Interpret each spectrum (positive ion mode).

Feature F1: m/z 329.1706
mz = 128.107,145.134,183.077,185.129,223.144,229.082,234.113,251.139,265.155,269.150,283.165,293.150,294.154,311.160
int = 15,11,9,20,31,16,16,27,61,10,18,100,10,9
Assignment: Ion C15H25N2O6+, likely [M+H]+ of C15H24N2O6; structure open. Eluted at 1.8 min.
Fragment ions: 128.107 = C7H14NO+; 145.134 = C7H17N2O+; 183.077 = C8H11N2O3+; 185.129 = C9H17N2O2+; 223.144 = C12H19N2O2+; 229.082 = C9H13N2O5+; 234.113 = C13H16NO3+ (C2H9NO3 lost); 251.139 = C13H19N2O3+ (C2H6O3 lost); 265.155 = C14H21N2O3+ (CH2O2 + H2O lost); 269.150 = C13H21N2O4+ (C2H4O2 lost); 283.165 = C14H23N2O4+ (CH2O2 lost); 293.150 = C15H21N2O4+ (2 H2O lost); 311.160 = C15H23N2O5+ (H2O lost)

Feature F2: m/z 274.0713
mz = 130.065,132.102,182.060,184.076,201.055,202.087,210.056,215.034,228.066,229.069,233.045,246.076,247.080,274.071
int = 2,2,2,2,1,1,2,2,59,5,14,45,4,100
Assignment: Ion C14H12NO5+, likely [M+H]+ of C14H11NO5; structure open. Eluted at 2.0 min.
Fragment ions: 228.066 = C13H10NO3+ (CH2O2 lost); 233.045 = C12H9O5+ (C2H3N lost); 246.076 = C13H12NO4+ (CO lost); 274.071 = precursor

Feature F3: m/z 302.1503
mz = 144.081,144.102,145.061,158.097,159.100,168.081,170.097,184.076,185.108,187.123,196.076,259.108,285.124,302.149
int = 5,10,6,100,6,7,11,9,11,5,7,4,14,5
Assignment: Ion C16H20N3O3+, likely [M+H]+ of C16H19N3O3; structure open. Eluted at 1.8 min.
Fragment ions: 144.081 = C10H10N+; 144.102 = C7H14NO2+; 145.061 = C5H9N2O3+; 158.097 = C11H12N+; 168.081 = C12H10N+; 170.097 = C12H12N+; 184.076 = C12H10NO+; 185.108 = C12H13N2+; 187.123 = C12H15N2+; 196.076 = C13H10NO+; 259.108 = C14H15N2O3+ (C2H5N lost); 285.124 = C16H17N2O3+ (NH3 lost); 302.149 = precursor
Possible structures for C16H19N3O3 [M+H]+ (probability): CC(NC(=O)C1Cc2c([nH]c3ccccc23)C(C)N1)C(=O)O (in silico): 16%; other: 84%

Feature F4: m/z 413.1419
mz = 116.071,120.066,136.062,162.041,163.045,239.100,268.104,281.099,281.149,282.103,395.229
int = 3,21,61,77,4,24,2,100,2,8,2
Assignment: Level 3: C15H20N6O8 | [M+H]+ | N6-Threonylcarbamoyladenosine or isomer | CC(O)C(NC(=O)Nc1ncnc2c1ncn2C1OC(CO)C(O)C1O)C(=O)O. Compound class: Nucleosides, nucleotides, and analogues > Purine nucleosides. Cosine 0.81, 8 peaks. Eluted at 1.8 min.
Fragment ions: 120.066 = C4H10NO3+; 136.062 = C5H6N5+; 162.041 = C6H4N5O+; 281.099 = C10H13N6O4+

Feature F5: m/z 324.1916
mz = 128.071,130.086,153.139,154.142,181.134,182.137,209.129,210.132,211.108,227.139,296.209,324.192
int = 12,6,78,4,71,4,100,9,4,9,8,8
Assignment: Ion C16H26N3O4+, likely [M+H]+ of C16H25N3O4; structure open. Class: Carboxylic acids and derivatives. Eluted at 1.9 min.
Fragment ions: 128.071 = C6H10NO2+; 130.086 = C6H12NO2+; 153.139 = C9H17N2+; 181.134 = C10H17N2O+; 209.129 = C11H17N2O2+; 227.139 = C11H19N2O3+ (C5H7NO lost); 324.192 = precursor

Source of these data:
Organism or sample type: Pseudomonas sp. GV082
Mass spectrometer: Q Exactive
Run details: strain: Pseudomonas sp. GV082; extract: methanol-water (1:1); method: C18 reverse phase, positive mode, Q Exactive; medium: R2A; material: culture supernatant
Study: Populus trees 153 microbial isolates
Keywords: Populus tree, Plant-microbiome
